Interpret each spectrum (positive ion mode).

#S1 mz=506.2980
86.0964 100 C5H12N+
87.0553 5 C3H7N2O+
98.0238 3
113.1072 4 C6H13N2+
120.0807 5 C8H10N+
138.0916 7 C8H12NO+
141.1025 9 C7H13N2O+
155.1180 13 C8H15N2O+
166.0859 4
183.1133 9 C9H15N2O2+
200.1393 39 C9H18N3O2+
228.1345 25 C10H18N3O3+
279.1698 15 C15H23N2O3+
282.1796 3
341.2183 20 C16H29N4O4+
Annotation?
C25H40N5O6+; most likely C25H39N5O6 as [M+H]+. No structure assigned. Retention 4.7 min.

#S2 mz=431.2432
121.0646 27 C8H9O+
135.0805 14 C9H11O+
147.0804 100 C10H11O+
159.0801 12 C11H11O+
171.0807 30 C12H11O+
173.0963 58 C12H13O+
211.1121 13 C15H15O+
223.1121 13 C16H15O+
225.1270 26 C16H17O+
226.1350 13 C16H18O+•
227.1430 16 C16H19O+
263.1412 17
265.1579 11 C19H21O+
277.1584 15
295.1682 13
305.1527 16
323.1638 36
413.2322 72 C25H33O5+ (H2O lost)
Best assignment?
[M+H]+ of C25H34O6: Budesonide, CCCC1OC2CC3C4CCC5=CC(=O)C=CC5(C)C4C(O)CC3(C)C2(C(=O)CO)O1, or an isomer much like it. Likely class: Steroids and steroid derivatives. Retention 6.1 min.
Possible structures for C25H34O6 [M+H]+ (probability): Budesonide, CCCC1OC2CC3C4CCC5=CC(=O)C=CC5(C)C4C(O)CC3(C)C2(C(=O)CO)O1: 0.32 | CCCC1OCC2(O)C(=O)C3(C)CC(O)C4C(CCC5=CC(=O)C=CC54C)C3CC2O1: 0.11 | CCCC1OC2CC3C4CCC5=CC(=O)C=CC5(C)C4C(O)CC3(C)C(=O)C2(CO)O1: 0.08 | CCCC1OC2(CC3C4CCC5=CC(=O)C=CC5(C)C4C(O)CC3(C)C2C(=O)CO)O1: 0.07 | CC12C=CC(=O)C=C1CCC1C2C(O)CC2(C)C1CC1OCCCCOC12C(=O)CO: 0.04 | not listed: 0.38

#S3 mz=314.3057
56.0498 14 C3H6N+
57.0701 35 C4H9+
60.0446 10 C2H6NO+
69.0700 7 C5H9+
71.0857 13 C5H11+
72.0808 71 C4H10N+
81.0700 7 C6H9+
85.1011 9 C6H13+
90.0914 49 C4H12NO+
95.0854 6 C7H11+
99.0678 6
109.1010 8 C8H13+
171.0825 5
184.8885 6
268.3003 8 C18H38N+ (CH2O2 lost)
284.2949 21 C18H38NO+ (CH2O lost)
296.2953 15 C19H38NO+ (H2O lost)
314.3051 100 C19H40NO2+ precursor
What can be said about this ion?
Composition C19H40NO2+; not identified further. Retention 7.0 min.

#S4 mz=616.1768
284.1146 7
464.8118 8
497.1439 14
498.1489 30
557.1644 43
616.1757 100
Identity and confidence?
Unknown. Retention 6.1 min.

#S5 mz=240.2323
57.0702 17 C4H9+
58.0654 4 C3H8N+
71.0855 10 C5H11+
81.0697 3 C6H9+
83.0854 3 C6H11+
85.1013 6 C6H13+
92.0691 2
95.0855 5 C7H11+
109.1016 4 C8H13+
146.1831 3
180.9820 3
183.1745 6 C12H23O+ (C3H7N lost)
218.1271 2
221.0838 3
223.1172 3
240.2320 100 C15H30NO+ precursor
What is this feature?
Composition C15H30NO+; not identified further. Retention 6.1 min.

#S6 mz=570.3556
74.0215 6
86.0964 28 C5H12N+
119.9889 7
125.0000 17 C2H6O4P+
141.1820 5
145.0662 6
165.9417 7
184.0734 100 C5H15NO4P+
255.1497 7
281.1875 7 C13H30O4P+
299.0488 6
405.1022 8
533.2709 8
What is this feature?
Composition C30H53NO7P+; not identified further. Likely class: Glycerophospholipids. Retention 7.4 min.

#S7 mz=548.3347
60.0810 6 C3H10N+
86.0965 32 C5H12N+
98.9841 4 H4O4P+
124.9998 22 C2H6O4P+
184.0733 100 C5H15NO4P+
548.3312 6 C27H51NO8P+ precursor
Annotation?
Composition C27H51NO8P+; not identified further. Retention 7.5 min.

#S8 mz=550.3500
60.0810 6 C3H10N+
86.0964 31 C5H12N+
104.1069 8 C5H14NO+
124.9999 21 C2H6O4P+
184.0734 100 C5H15NO4P+
550.3517 7 C27H53NO8P+ precursor
Which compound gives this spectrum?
Composition C27H53NO8P+; not identified further. Likely class: Glycerophospholipids. Retention 7.9 min.

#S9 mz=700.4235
70.0652 21 C4H8N+
72.0808 6 C4H10N+
84.0444 20 C4H6NO+
86.0965 100 C5H12N+
101.0711 16 C4H9N2O+
118.0869 10 C5H12NO2+
129.0655 6 C5H9N2O2+
131.1178 11 C6H15N2O+
197.1287 7 C10H17N2O2+
201.1233 43 C9H17N2O3+
214.1561 6
229.1181 28 C10H17N2O4+
242.1503 18 C11H20N3O3+
342.2009 25
357.1758 6
359.2292 11 C16H31N4O5+
470.2598 14 C21H36N5O7+
583.3438 10 C27H47N6O8+
What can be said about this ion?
C32H58N7O10+; most likely C32H57N7O10 as [M+H]+. No structure assigned. Likely class: Carboxylic acids and derivatives. Retention 4.9 min.

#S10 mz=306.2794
55.0544 4 C4H7+
69.0702 4
79.0542 5 C6H7+
82.0651 22 C5H8N+
96.0808 5 C6H10N+
180.8122 4
264.2683 100 C18H34N+ (C2H2O lost)
306.2778 20 C20H36NO+ precursor
Best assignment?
Tentative composition C20H36NO+. Retention 8.0 min.

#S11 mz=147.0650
55.0182 4 C3H3O+ (C3H8O3 lost)
55.0545 4
59.0625 3
61.0286 5 C2H5O2+ (C4H6O2 lost)
64.9273 9
69.0336 100 C4H5O+ (C2H6O3 lost)
71.0493 8 C4H7O+ (C2H4O3 lost)
81.0334 7 C5H5O+ (CH6O3 lost)
83.0490 11 C5H7O+ (CH2O2 + H2O lost)
85.0284 26 C4H5O2+ (C2H6O2 lost)
123.9644 15
129.0544 4 C6H9O3+ (H2O lost)
147.0646 10 C6H11O4+ precursor
What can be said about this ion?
Composition C6H11O4+; not identified further. Likely class: Organooxygen compounds. Retention 6.2 min.
Possible structures (probability): Arabino-2-deoxyhexose, OCC1OC(O)CC(O)C1O as [M+H-H2O]+: 0.21 | Isosorbide, OC1COC2C(O)COC12 as [M+H]+: 0.19 | 2-[(1R)-1,2-dihydroxyethyl]oxolane-3,4-diol, OCC(O)C1OCC(O)C1O as [M+H-H2O]+: 0.13 | 1,5-anhydro-glucitol, OCC1OCC(O)C(O)C1O as [M+H-H2O]+: 0.10 | 2-deoxyglucose, O=CCC(O)C(O)C(O)CO as [M+H-H2O]+: 0.03 | not listed: 0.34

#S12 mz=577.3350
70.0651 4 C4H8N+
83.0604 5 C4H7N2+
84.0444 11 C4H6NO+
86.0963 21 C5H12N+
101.0711 6 C4H9N2O+
120.0809 100 C8H10N+
143.1181 15 C7H15N2O+
165.1023 11 C9H13N2O+
171.1131 5 C8H15N2O2+
197.1293 6 C10H17N2O2+
242.0821 4 C14H12NO3+
242.1497 13 C11H20N3O3+
243.1337 4 C11H19N2O4+
260.1605 7 C11H22N3O4+
276.1341 20 C14H18N3O3+
318.1825 4
390.1986 4
407.2301 4
Identity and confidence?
C28H45N6O7+; most likely C28H44N6O7 as [M+H]+. No structure assigned. Likely class: Polypeptides. Retention 4.7 min.

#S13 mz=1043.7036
60.0810 20 C3H10N+
71.0730 7
81.0697 3
86.0964 56 C5H12N+
98.9840 5 H4O4P+
104.1071 100 C5H14NO+
124.9998 30 C2H6O4P+
184.0735 91 C5H15NO4P+
322.7839 3
504.3444 8 C26H51NO6P+
522.3558 87
845.8964 3
1043.6954 4 C52H105N2O14P2+ precursor
Annotation?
Composition C52H105N2O14P2+; not identified further. Likely class: Glycerophospholipids. Retention 7.7 min.

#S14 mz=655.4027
70.0652 100 C4H8N+
72.0808 18 C4H10N+
86.0964 9 C5H12N+
142.0859 4 C7H12NO2+
155.1426 3
159.0583 3
183.1491 36 C10H19N2O+
185.1645 5 C10H21N2O+
187.1079 10 C8H15N2O3+
211.1442 35 C11H19N2O2+
231.1721 5
310.2122 18 C16H28N3O3+
312.1535 8
425.2387 12 C20H33N4O6+
441.3069 30
496.3158 5 C29H42N3O4+
524.3070 12 C25H42N5O7+
547.6633 3
What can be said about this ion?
C31H55N6O9+; most likely C31H54N6O9 as [M+H]+. No structure assigned. Retention 4.7 min.

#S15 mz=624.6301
54.0299 6
57.0703 14 C4H9+
88.0759 14 C4H10NO+
120.8393 7
132.9848 8
299.1329 8
311.2950 30 C20H39O2+
340.3586 28 C22H46NO+
449.9931 10
624.6310 100 C40H82NO3+ precursor
Annotation?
Composition C40H82NO3+; not identified further. Retention 9.0 min.
Possible structures for C40H81NO3 [M+H]+ (probability): 2-[2-hydroxyethyl(octadecyl)amino]ethyl octadecanoate, CCCCCCCCCCCCCCCCCCN(CCO)CCOC(=O)CCCCCCCCCCCCCCCCC: 0.22 | not listed: 0.78

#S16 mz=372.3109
60.0809 19 C3H10N+
85.0284 100 C4H5O2+
120.8683 8
278.9470 8
372.3130 40 C21H42NO4+ precursor
Best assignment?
Composition C21H42NO4+; not identified further. Likely class: Fatty Acyls. Retention 6.7 min.

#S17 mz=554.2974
84.0445 5 C4H6NO+
86.0964 10 C5H12N+
120.0808 100 C8H10N+
165.1022 20 C9H13N2O+
242.0806 4
259.1078 5 C14H15N2O3+
276.1342 28 C14H18N3O3+
279.1696 5 C15H23N2O3+
389.2183 6 C20H29N4O4+
Which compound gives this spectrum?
C29H40N5O6+; most likely C29H39N5O6 as [M+H]+. No structure assigned. Likely class: Polypeptides. Retention 4.8 min.
Possible structures for C29H39N5O6 [M+H]+ (probability): CC(C)CC(NC(=O)C(CCC(N)=O)NC(=O)C(N)Cc1ccccc1)C(=O)NC(Cc1ccccc1)C(=O)O (in silico): 0.11 | CCC(C)C(NC(=O)C(CCC(N)=O)NC(=O)C(N)Cc1ccccc1)C(=O)NC(Cc1ccccc1)C(=O)O (in silico): 0.06 | not listed: 0.83

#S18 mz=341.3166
84.0219 4
85.0759 24 C4H9N2+
86.0600 100 C4H8NO+
102.1374 5
103.0868 27 C4H11N2O+
206.1170 6
241.0627 5
281.2949 11 C18H37N2+ (C2H4O2 lost)
282.2778 13
341.3147 12 C20H41N2O2+ precursor
What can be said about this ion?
C20H41N2O2+; most likely C20H40N2O2 as [M+H]+. No structure assigned. Retention 8.2 min.
Possible structures for C20H40N2O2 [M+H]+ (probability): CCCCCCCCCCCCCCCC(=O)NCCNC(C)=O (in silico): 0.20 | not listed: 0.80

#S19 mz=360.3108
55.0545 9 C4H7+
56.0498 10 C3H6N+
57.0701 8 C4H9+
60.0446 90 C2H6NO+
67.0543 10 C5H7+
69.0699 8 C5H9+
79.0543 9 C6H7+
81.0700 11 C6H9+
82.0652 8 C5H8N+
86.0601 16 C4H8NO+
102.0550 10 C4H8NO2+
264.2682 42 C18H34N+ (C2H8O4 lost)
265.2529 11 C18H33O+ (C2H9NO3 lost)
282.2790 59 C18H36NO+ (C2H6O3 lost)
306.2790 9 C20H36NO+ (3 H2O lost)
324.2894 20 C20H38NO2+ (2 H2O lost)
342.2998 100 C20H40NO3+ (H2O lost)
360.3107 8 C20H42NO4+ precursor
What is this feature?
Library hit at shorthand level: Cer 20:0;O3 | C20H41NO4 | [M+H]+. Belongs to ceramide. Retention 7.7 min.

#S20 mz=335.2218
55.0545 22 C4H7+
67.0544 37 C5H7+
71.0492 19 C4H7O+
71.0856 39 C5H11+
85.0283 27 C4H5O2+
91.0542 24 C7H7+
93.0699 21 C7H9+
95.0856 96 C7H11+
99.0806 23 C6H11O+
105.0698 16 C8H9+
107.0492 13 C7H7O+
109.1013 46 C8H13+
119.0856 35 C9H11+
137.0964 23 C9H13O+
147.0804 14 C10H11O+
151.1119 32 C10H15O+
155.1067 100 C9H15O2+
317.2114 15 C20H29O3+ (H2O lost)
Best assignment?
Composition C20H31O4+; not identified further. Retention 6.9 min.

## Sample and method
Organism or sample type: Homo sapiens
MS platform: Q Exactive
This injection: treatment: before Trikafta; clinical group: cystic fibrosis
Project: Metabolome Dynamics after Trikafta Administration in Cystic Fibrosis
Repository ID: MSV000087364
